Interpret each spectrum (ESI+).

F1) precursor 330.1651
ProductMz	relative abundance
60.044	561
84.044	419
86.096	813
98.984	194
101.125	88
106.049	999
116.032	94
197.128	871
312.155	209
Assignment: The ion is C14H24N3O6+. Retention 7.2 min. Energy setting: 35.
Assigned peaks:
- 312.155 C14H22N3O5+ loss of H2O
- 197.128 C10H17N2O2+
- 106.049 C3H8NO3+
- 86.096 C5H12N+
- 84.044 C4H6NO+
- 60.044 C2H6NO+

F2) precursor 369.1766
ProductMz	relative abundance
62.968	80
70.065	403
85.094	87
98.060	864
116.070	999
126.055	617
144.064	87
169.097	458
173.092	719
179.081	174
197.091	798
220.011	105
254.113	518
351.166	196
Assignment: Ion C16H25N4O6+, likely [M+H]+ of C16H24N4O6; structure open. Retention 7.2 min. Energy setting: 35.
Possible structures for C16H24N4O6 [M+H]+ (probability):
- CC(NC(=O)C1CCCN1C=O)C(=O)NCC(=O)N1CCCC1C(=O)O (in silico), p=0.22
- none of these, p=0.78
Assigned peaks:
- 351.166 C16H23N4O5+ loss of H2O
- 254.113 C11H16N3O4+
- 197.091 C9H13N2O3+
- 179.081 C9H11N2O2+
- 173.092 C7H13N2O3+
- 169.097 C8H13N2O2+
- 126.055 C6H8NO2+
- 116.070 C5H10NO2+
- 98.060 C5H8NO+
- 70.065 C4H8N+

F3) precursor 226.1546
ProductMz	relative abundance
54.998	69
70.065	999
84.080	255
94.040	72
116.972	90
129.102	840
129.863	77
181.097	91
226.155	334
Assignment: The ion is C11H20N3O2+. Retention 7.2 min. Energy setting: 35.
Possible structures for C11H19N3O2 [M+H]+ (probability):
- N-(2-oxoazepan-3-yl)pyrrolidine-2-carboxamide, O=C(NC1CCCCNC1=O)C1CCCN1, p=0.15
- none of these, p=0.85
Assigned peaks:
- 226.155 C11H20N3O2+ precursor
- 181.097 C9H13N2O2+ loss of C2H7N
- 129.102 C6H13N2O+ loss of C5H7NO
- 94.040 C4H4N3+
- 84.080 C5H10N+
- 70.065 C4H8N+

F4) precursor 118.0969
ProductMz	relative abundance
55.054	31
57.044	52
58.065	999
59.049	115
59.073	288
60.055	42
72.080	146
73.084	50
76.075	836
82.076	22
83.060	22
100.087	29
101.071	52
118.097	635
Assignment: Ion C4H12N3O+, likely [M+H]+ of C4H11N3O; structure open. Retention 7.3 min. Energy setting: 35.
Possible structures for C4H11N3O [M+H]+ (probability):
- 2-(3-hydroxypropyl)guanidine, N=C(N)NCCCO, p=0.44
- none of these, p=0.56
Assigned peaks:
- 118.097 C4H12N3O+ precursor
- 101.071 C4H9N2O+ loss of NH3
- 76.075 C3H10NO+ loss of CH2N2
- 59.049 C3H7O+ loss of CH5N3
- 58.065 C3H8N+ loss of CH4N2O
- 57.044 C2H5N2+ loss of C2H7NO

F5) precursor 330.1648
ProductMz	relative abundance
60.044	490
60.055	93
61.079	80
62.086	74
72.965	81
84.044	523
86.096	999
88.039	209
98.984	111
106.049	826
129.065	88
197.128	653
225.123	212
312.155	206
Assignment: The ion is C14H24N3O6+. Likely class: Carboxylic acids and derivatives. Retention 7.3 min. Energy setting: 35.
Possible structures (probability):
- Glu-Leu-Ser, CC(C)CC(NC(=O)C(N)CCC(=O)O)C(=O)NC(CO)C(=O)O as [M+H-H2O]+, p=0.12
- CC(C)CC(NC(=O)C1CCC(=O)N1)C(=O)NC(CO)C(=O)O as [M+H]+ (in silico), p=0.07
- Glu-Ile-Ser, CCC(C)C(NC(=O)C(N)CCC(=O)O)C(=O)NC(CO)C(=O)O as [M+H-H2O]+, p=0.04
- none of these, p=0.77
Assigned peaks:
- 312.155 C14H22N3O5+ loss of H2O
- 225.123 C11H17N2O3+
- 197.128 C10H17N2O2+
- 129.065 C5H9N2O2+
- 106.049 C3H8NO3+
- 88.039 C3H6NO2+
- 86.096 C5H12N+
- 84.044 C4H6NO+
- 60.044 C2H6NO+

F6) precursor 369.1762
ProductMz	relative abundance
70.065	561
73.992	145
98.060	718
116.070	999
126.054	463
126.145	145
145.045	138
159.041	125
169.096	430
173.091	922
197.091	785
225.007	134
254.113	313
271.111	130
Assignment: Ion C16H25N4O6+, likely [M+H]+ of C16H24N4O6; structure open. Retention 7.3 min. Energy setting: 35.
Possible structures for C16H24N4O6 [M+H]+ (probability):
- CC(NC(=O)C1CCCN1C=O)C(=O)NCC(=O)N1CCCC1C(=O)O (in silico), p=0.22
- none of these, p=0.78
Assigned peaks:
- 254.113 C11H16N3O4+
- 197.091 C9H13N2O3+
- 173.091 C7H13N2O3+
- 169.096 C8H13N2O2+
- 126.054 C6H8NO2+
- 116.070 C5H10NO2+
- 98.060 C5H8NO+
- 70.065 C4H8N+

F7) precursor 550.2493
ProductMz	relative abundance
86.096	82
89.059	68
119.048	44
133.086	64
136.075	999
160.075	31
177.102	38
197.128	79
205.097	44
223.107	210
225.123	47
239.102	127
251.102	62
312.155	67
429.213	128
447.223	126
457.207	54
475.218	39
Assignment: Ion C25H36N5O9+, likely [M+H]+ of C25H35N5O9; structure open. Likely class: Polypeptides. Retention 7.3 min. Energy setting: 35.
Possible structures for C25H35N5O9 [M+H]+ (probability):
- CC(C)CC(NC(=O)C1CCC(=O)N1)C(=O)NC(CO)C(=O)NC(Cc1ccc(O)cc1)C(=O)NCC(=O)O (in silico), p=0.12
- CCC(C)C(NC(=O)C1CCC(=O)N1)C(=O)NC(CO)C(=O)NC(Cc1ccc(O)cc1)C(=O)NCC(=O)O (in silico), p=0.04
- none of these, p=0.84
Assigned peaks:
- 457.207 C23H29N4O6+ loss of C2H7NO3
- 447.223 C22H31N4O6+
- 312.155 C14H22N3O5+
- 251.102 C12H15N2O4+
- 239.102 C11H15N2O4+
- 225.123 C11H17N2O3+
- 223.107 C11H15N2O3+
- 205.097 C11H13N2O2+
- 197.128 C10H17N2O2+
- 136.075 C8H10NO+
- 133.086 C6H13O3+
- 119.048 C8H7O+
- 89.059 C4H9O2+
- 86.096 C5H12N+

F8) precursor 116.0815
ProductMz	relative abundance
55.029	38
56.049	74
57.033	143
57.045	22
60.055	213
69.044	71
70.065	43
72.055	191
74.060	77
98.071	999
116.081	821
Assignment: Ion C4H10N3O+, likely [M+H]+ of C4H9N3O; structure open. Retention 7.3 min. Energy setting: 35.
Possible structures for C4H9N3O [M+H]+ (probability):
- 2-amino-1,4,5,6-tetrahydropyrimidin-6-ol, NC1=NCCC(O)N1, p=0.34
- 2-(3-oxopropyl)guanidine, NC(N)=NCCC=O, p=0.04
- none of these, p=0.62
Assigned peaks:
- 116.081 C4H10N3O+ precursor
- 98.071 C4H8N3+ loss of H2O
- 74.060 C3H8NO+ loss of CH2N2
- 69.044 C3H5N2+ loss of CH5NO
- 57.033 C3H5O+ loss of CH5N3
- 56.049 C3H6N+ loss of CH4N2O

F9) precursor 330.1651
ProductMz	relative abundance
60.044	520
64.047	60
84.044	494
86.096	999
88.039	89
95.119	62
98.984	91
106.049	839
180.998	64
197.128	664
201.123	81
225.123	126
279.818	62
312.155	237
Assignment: The ion is C14H24N3O6+. Likely class: Carboxylic acids and derivatives. Retention 7.3 min. Energy setting: 35.
Possible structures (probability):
- Glu-Leu-Ser, CC(C)CC(NC(=O)C(N)CCC(=O)O)C(=O)NC(CO)C(=O)O as [M+H-H2O]+, p=0.12
- CC(C)CC(NC(=O)C1CCC(=O)N1)C(=O)NC(CO)C(=O)O as [M+H]+ (in silico), p=0.07
- Glu-Ile-Ser, CCC(C)C(NC(=O)C(N)CCC(=O)O)C(=O)NC(CO)C(=O)O as [M+H-H2O]+, p=0.04
- none of these, p=0.77
Assigned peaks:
- 312.155 C14H22N3O5+ loss of H2O
- 225.123 C11H17N2O3+
- 201.123 C9H17N2O3+
- 197.128 C10H17N2O2+
- 106.049 C3H8NO3+
- 88.039 C3H6NO2+
- 86.096 C5H12N+
- 84.044 C4H6NO+
- 60.044 C2H6NO+

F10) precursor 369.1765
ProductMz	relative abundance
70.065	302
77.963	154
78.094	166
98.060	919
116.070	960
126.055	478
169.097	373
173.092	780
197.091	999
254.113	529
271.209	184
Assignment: Ion C16H25N4O6+, likely [M+H]+ of C16H24N4O6; structure open. Retention 7.3 min. Energy setting: 35.
Possible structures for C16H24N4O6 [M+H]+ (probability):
- CC(NC(=O)C1CCCN1C=O)C(=O)NCC(=O)N1CCCC1C(=O)O (in silico), p=0.22
- none of these, p=0.78
Assigned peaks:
- 254.113 C11H16N3O4+
- 197.091 C9H13N2O3+
- 173.092 C7H13N2O3+
- 169.097 C8H13N2O2+
- 126.055 C6H8NO2+
- 116.070 C5H10NO2+
- 98.060 C5H8NO+
- 70.065 C4H8N+

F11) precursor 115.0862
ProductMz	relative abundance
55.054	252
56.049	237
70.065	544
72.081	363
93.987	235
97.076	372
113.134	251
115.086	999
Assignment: Ion C5H11N2O+, likely [M+H]+ of C5H10N2O; structure open. Retention 7.3 min. Energy setting: 35.
Assigned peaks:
- 115.086 C5H11N2O+ precursor
- 97.076 C5H9N2+ loss of H2O
- 72.081 C4H10N+ loss of HNCO
- 70.065 C4H8N+ loss of CH3NO
- 56.049 C3H6N+ loss of C2H5NO
- 55.054 C4H7+ loss of CH4N2O

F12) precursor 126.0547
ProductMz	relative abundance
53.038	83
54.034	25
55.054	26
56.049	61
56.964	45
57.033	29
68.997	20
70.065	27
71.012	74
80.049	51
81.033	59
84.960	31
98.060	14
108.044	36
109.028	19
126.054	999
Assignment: The ion is C6H8NO2+. Retention 7.4 min. Energy setting: 35.
Assigned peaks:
- 126.054 C6H8NO2+ precursor
- 109.028 C6H5O2+ loss of NH3
- 108.044 C6H6NO+ loss of H2O
- 98.060 C5H8NO+ loss of CO
- 81.033 C5H5O+ loss of CH3NO
- 80.049 C5H6N+ loss of CH2O2
- 71.012 C3H3O2+ loss of C3H5N
- 70.065 C4H8N+ loss of C2O2
- 68.997 C3HO2+ loss of C3H7N
- 57.033 C3H5O+ loss of C3H3NO
- 56.049 C3H6N+ loss of C3H2O2
- 55.054 C4H7+ loss of C2HNO2
- 54.034 C3H4N+ loss of C3H4O2
- 53.038 C4H5+ loss of C2H3NO2

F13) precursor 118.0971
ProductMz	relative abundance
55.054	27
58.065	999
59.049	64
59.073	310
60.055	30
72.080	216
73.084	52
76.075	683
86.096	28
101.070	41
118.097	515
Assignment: Ion C4H12N3O+, likely [M+H]+ of C4H11N3O; structure open. Likely class: Organonitrogen compounds. Retention 7.4 min. Energy setting: 35.
Possible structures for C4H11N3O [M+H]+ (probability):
- 2-(3-hydroxypropyl)guanidine, N=C(N)NCCCO, p=0.44
- none of these, p=0.56
Assigned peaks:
- 118.097 C4H12N3O+ precursor
- 101.070 C4H9N2O+ loss of NH3
- 76.075 C3H10NO+ loss of CH2N2
- 59.049 C3H7O+ loss of CH5N3
- 58.065 C3H8N+ loss of CH4N2O

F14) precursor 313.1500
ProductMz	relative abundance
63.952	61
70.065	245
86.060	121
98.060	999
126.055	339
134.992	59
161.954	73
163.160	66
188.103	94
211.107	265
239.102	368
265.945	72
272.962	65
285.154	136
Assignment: Ion C13H21N4O5+, likely [M+H]+ of C13H20N4O5; structure open. Likely class: Carboxylic acids and derivatives. Retention 7.4 min. Energy setting: 35.
Possible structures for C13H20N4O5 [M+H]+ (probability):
- NC(=O)CNC(=O)C1CC(O)CN1C(=O)C1CCCN1C=O (in silico), p=0.20
- none of these, p=0.80
Assigned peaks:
- 285.154 C12H21N4O4+ loss of CO
- 239.102 C11H15N2O4+ loss of C2H6N2O
- 211.107 C10H15N2O3+
- 188.103 C7H14N3O3+
- 126.055 C6H8NO2+
- 98.060 C5H8NO+
- 86.060 C4H8NO+
- 70.065 C4H8N+

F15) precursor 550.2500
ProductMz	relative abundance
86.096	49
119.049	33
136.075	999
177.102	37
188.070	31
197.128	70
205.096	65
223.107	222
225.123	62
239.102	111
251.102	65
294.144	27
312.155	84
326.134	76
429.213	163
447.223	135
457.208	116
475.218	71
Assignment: Ion C25H36N5O9+, likely [M+H]+ of C25H35N5O9; structure open. Likely class: Polypeptides. Retention 7.4 min. Energy setting: 35.
Possible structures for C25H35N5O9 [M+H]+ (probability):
- CC(C)CC(NC(=O)C1CCC(=O)N1)C(=O)NC(CO)C(=O)NC(Cc1ccc(O)cc1)C(=O)NCC(=O)O (in silico), p=0.12
- CCC(C)C(NC(=O)C1CCC(=O)N1)C(=O)NC(CO)C(=O)NC(Cc1ccc(O)cc1)C(=O)NCC(=O)O (in silico), p=0.04
- none of these, p=0.84
Assigned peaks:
- 475.218 C23H31N4O7+ loss of C2H5NO2
- 457.208 C23H29N4O6+ loss of C2H7NO3
- 429.213 C22H29N4O5+
- 326.134 C14H20N3O6+
- 312.155 C14H22N3O5+
- 251.102 C12H15N2O4+
- 239.102 C11H15N2O4+
- 225.123 C11H17N2O3+
- 223.107 C11H15N2O3+
- 205.096 C11H13N2O2+
- 197.128 C10H17N2O2+
- 136.075 C8H10NO+
- 86.096 C5H12N+

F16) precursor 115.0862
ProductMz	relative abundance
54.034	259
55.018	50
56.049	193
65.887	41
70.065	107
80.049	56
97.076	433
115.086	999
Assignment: The ion is C5H11N2O+. Retention 7.4 min. Energy setting: 35.
Assigned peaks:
- 115.086 C5H11N2O+ precursor
- 97.076 C5H9N2+ loss of H2O
- 80.049 C5H6N+ loss of H2O + NH3
- 70.065 C4H8N+ loss of CH3NO
- 56.049 C3H6N+ loss of C2H5NO
- 55.018 C3H3O+ loss of C2H8N2
- 54.034 C3H4N+ loss of C2H7NO

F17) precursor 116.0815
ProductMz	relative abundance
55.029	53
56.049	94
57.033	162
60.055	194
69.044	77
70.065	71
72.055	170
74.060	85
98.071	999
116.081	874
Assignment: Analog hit: 3-Guanidinopropionic acid | N=C(N)NCCC(=O)O | [M+H]+ | delta -15.9949 | -O. Formula C4H9N3O, [M+H]+. Treat the relationship as a lead only. Retention 7.4 min. Energy setting: 35.
Assigned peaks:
- 116.081 C4H10N3O+ precursor
- 98.071 C4H8N3+ loss of H2O
- 74.060 C3H8NO+ loss of CH2N2
- 57.033 C3H5O+ loss of CH5N3
- 56.049 C3H6N+ loss of CH4N2O

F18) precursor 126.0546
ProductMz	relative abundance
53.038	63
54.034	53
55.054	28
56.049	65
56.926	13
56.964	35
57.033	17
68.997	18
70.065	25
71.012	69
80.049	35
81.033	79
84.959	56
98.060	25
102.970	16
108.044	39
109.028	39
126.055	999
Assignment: The ion is C6H8NO2+. Retention 7.4 min. Energy setting: 35.
Assigned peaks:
- 126.055 C6H8NO2+ precursor
- 109.028 C6H5O2+ loss of NH3
- 108.044 C6H6NO+ loss of H2O
- 98.060 C5H8NO+ loss of CO
- 81.033 C5H5O+ loss of CH3NO
- 80.049 C5H6N+ loss of CH2O2
- 71.012 C3H3O2+ loss of C3H5N
- 70.065 C4H8N+ loss of C2O2
- 68.997 C3HO2+ loss of C3H7N
- 57.033 C3H5O+ loss of C3H3NO
- 56.049 C3H6N+ loss of C3H2O2
- 55.054 C4H7+ loss of C2HNO2
- 54.034 C3H4N+ loss of C3H4O2
- 53.038 C4H5+ loss of C2H3NO2

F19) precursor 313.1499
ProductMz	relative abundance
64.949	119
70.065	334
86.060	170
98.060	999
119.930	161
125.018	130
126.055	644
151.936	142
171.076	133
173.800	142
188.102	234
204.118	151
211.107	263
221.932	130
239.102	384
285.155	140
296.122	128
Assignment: Ion C13H21N4O5+, likely [M+H]+ of C13H20N4O5; structure open. Likely class: Carboxylic acids and derivatives. Retention 7.4 min. Energy setting: 35.
Possible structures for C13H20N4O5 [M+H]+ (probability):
- NC(=O)CNC(=O)C1CC(O)CN1C(=O)C1CCCN1C=O (in silico), p=0.20
- none of these, p=0.80
Assigned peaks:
- 296.122 C13H18N3O5+ loss of NH3
- 285.155 C12H21N4O4+ loss of CO
- 239.102 C11H15N2O4+ loss of C2H6N2O
- 211.107 C10H15N2O3+
- 188.102 C7H14N3O3+
- 171.076 C7H11N2O3+
- 126.055 C6H8NO2+
- 98.060 C5H8NO+
- 86.060 C4H8NO+
- 70.065 C4H8N+

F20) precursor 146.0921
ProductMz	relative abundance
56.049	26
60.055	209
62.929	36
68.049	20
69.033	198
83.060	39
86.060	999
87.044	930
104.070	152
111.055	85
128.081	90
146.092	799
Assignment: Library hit: 4-guanidinobutanoic acid; C5H11N3O2; [M+H]+; NC(N)=NCCCC(=O)O. Belongs to Organic acids and derivatives / Carboxylic acids and derivatives. Retention 7.4 min. Energy setting: 35.
Assigned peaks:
- 146.092 C5H12N3O2+ precursor
- 128.081 C5H10N3O+ loss of H2O
- 111.055 C5H7N2O+ loss of H2O + NH3
- 104.070 C4H10NO2+ loss of CH2N2
- 87.044 C4H7O2+ from *CCCC(=O)O
- 86.060 C4H8NO+ loss of CH4N2O
- 83.060 C4H7N2+ loss of CH5NO2
- 69.033 C4H5O+ loss of CH7N3O
- 68.049 C4H6N+ loss of CH6N2O2
- 56.049 C3H6N+ loss of C2H6N2O2

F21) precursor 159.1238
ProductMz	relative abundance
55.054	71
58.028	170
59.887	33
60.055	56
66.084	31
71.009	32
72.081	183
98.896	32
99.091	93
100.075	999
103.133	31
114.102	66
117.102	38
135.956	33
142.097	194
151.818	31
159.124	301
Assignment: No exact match. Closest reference: a known compound, CCCCC(=O)NCCCCN=C(N)N ([M+H]+ 215.1866), shifted by -56.0626 (-C4H8). So [M+H]+ of C6H14N4O. Treat the relationship as a lead only. Retention 7.4 min. Energy setting: 35.
Assigned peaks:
- 159.124 C6H15N4O+ precursor
- 142.097 C6H12N3O+ loss of NH3
- 117.102 C5H13N2O+ loss of CH2N2
- 114.102 C5H12N3+ loss of CH3NO
- 100.075 C5H10NO+ loss of CH5N3
- 99.091 C5H11N2+ loss of CH4N2O
- 72.081 C4H10N+ loss of C2H5N3O
- 58.028 C2H4NO+

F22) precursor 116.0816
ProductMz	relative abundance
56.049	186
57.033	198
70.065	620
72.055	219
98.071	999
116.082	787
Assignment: Ion C4H10N3O+, likely [M+H]+ of C4H9N3O; structure open. Retention 7.5 min. Energy setting: 35.
Assigned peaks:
- 116.082 C4H10N3O+ precursor
- 98.071 C4H8N3+ loss of H2O
- 57.033 C3H5O+ loss of CH5N3
- 56.049 C3H6N+ loss of CH4N2O

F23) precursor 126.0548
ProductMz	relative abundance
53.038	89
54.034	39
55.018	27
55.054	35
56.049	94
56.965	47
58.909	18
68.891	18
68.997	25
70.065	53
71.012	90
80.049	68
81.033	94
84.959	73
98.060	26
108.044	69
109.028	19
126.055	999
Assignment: The ion is C6H8NO2+. Retention 7.5 min. Energy setting: 35.
Assigned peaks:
- 126.055 C6H8NO2+ precursor
- 109.028 C6H5O2+ loss of NH3
- 108.044 C6H6NO+ loss of H2O
- 98.060 C5H8NO+ loss of CO
- 81.033 C5H5O+ loss of CH3NO
- 80.049 C5H6N+ loss of CH2O2
- 71.012 C3H3O2+ loss of C3H5N
- 70.065 C4H8N+ loss of C2O2
- 68.997 C3HO2+ loss of C3H7N
- 56.049 C3H6N+ loss of C3H2O2
- 55.054 C4H7+ loss of C2HNO2
- 55.018 C3H3O+ loss of C3H5NO
- 54.034 C3H4N+ loss of C3H4O2
- 53.038 C4H5+ loss of C2H3NO2

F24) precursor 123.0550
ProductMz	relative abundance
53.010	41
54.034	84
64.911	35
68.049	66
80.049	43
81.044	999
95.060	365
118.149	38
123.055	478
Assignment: The ion is C6H7N2O+. Likely class: Azoles. Retention 7.5 min. Energy setting: 35.
Assigned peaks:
- 123.055 C6H7N2O+ precursor
- 95.060 C5H7N2+ loss of CO
- 81.044 C4H5N2+ loss of C2H2O
- 80.049 C5H6N+ loss of HNCO
- 68.049 C4H6N+ loss of C2HNO
- 54.034 C3H4N+ loss of C3H3NO

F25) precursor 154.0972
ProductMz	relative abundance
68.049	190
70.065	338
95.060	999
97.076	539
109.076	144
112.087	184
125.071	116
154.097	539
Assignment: The ion is C7H12N3O+. Retention 7.5 min. Energy setting: 35.
Assigned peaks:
- 154.097 C7H12N3O+ precursor
- 125.071 C6H9N2O+ loss of CH3N
- 112.087 C5H10N3+ loss of C2H2O
- 109.076 C6H9N2+ loss of CH3NO
- 97.076 C5H9N2+ loss of C2H3NO
- 95.060 C5H7N2+ loss of C2H5NO
- 70.065 C4H8N+ loss of C3H4N2O
- 68.049 C4H6N+ loss of C3H6N2O

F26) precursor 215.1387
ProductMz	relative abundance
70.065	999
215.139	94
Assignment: The ion is C10H19N2O3+. Likely class: Carboxylic acids and derivatives. Retention 7.5 min. Energy setting: 35.
Assigned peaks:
- 215.139 C10H19N2O3+ precursor
- 70.065 C4H8N+

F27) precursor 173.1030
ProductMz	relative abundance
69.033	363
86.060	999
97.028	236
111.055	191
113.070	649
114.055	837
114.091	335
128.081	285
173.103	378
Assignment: Ion C6H13N4O2+, likely [M+H]+ of C6H12N4O2; structure open. Likely class: Carboxylic acids and derivatives. Retention 7.5 min. Energy setting: 35.
Possible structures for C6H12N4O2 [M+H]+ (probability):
- N=C(N)NCCCC(=O)C(N)=O (in silico), p=0.14
- none of these, p=0.86
Assigned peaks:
- 173.103 C6H13N4O2+ precursor
- 128.081 C5H10N3O+ loss of CH3NO
- 114.055 C5H8NO2+ loss of CH5N3
- 113.070 C5H9N2O+ loss of CH4N2O
- 111.055 C5H7N2O+ loss of CH6N2O
- 86.060 C4H8NO+ loss of C2H5N3O
- 69.033 C4H5O+

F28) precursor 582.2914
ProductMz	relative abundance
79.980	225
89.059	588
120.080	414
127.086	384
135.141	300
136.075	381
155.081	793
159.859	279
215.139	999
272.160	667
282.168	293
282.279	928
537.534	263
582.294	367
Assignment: Ion C30H40N5O7+, likely [M+H]+ of C30H39N5O7; structure open. Likely class: Polypeptides. Retention 7.5 min. Energy setting: 35.
Possible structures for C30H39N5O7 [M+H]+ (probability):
- CC(C)C(NC(=O)C1CCCN1C(=O)CNC(=O)C(Cc1ccc(O)cc1)NC(=O)C(N)Cc1ccccc1)C(=O)O, p=0.30
- CC(C)C(NC(=O)C1CCCN1C(=O)CNC(=O)C(Cc1ccccc1)NC(=O)C(N)Cc1ccc(O)cc1)C(=O)O (in silico), p=0.08
- none of these, p=0.62
Assigned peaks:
- 582.294 C30H40N5O7+ precursor
- 282.168 C13H22N4O3+•
- 272.160 C12H22N3O4+
- 215.139 C10H19N2O3+
- 155.081 C7H11N2O2+
- 136.075 C8H10NO+
- 127.086 C6H11N2O+
- 120.080 C8H10N+

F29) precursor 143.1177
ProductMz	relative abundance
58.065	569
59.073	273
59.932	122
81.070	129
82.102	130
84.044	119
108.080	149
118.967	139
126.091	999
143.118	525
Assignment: The ion is C7H15N2O+. Retention 7.5 min. Energy setting: 35.
Assigned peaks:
- 143.118 C7H15N2O+ precursor
- 126.091 C7H12NO+ loss of NH3
- 108.080 C7H10N+ loss of H2O + NH3
- 84.044 C4H6NO+ loss of C3H9N
- 81.070 C6H9+ loss of CH6N2O
- 58.065 C3H8N+ loss of C4H7NO

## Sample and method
Sample origin: Homo sapiens
Acquired on: Obitrap ID-X Tribrid
Study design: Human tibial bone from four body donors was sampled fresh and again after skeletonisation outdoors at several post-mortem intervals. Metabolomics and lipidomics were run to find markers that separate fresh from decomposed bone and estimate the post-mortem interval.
Sample metadata: method: HILIC, positive ESI, metabolomics; time: 790 days post-mortem; decomposition stage: Skeletonised; material: tibial bone; clinical group: deceased body donor
Dataset: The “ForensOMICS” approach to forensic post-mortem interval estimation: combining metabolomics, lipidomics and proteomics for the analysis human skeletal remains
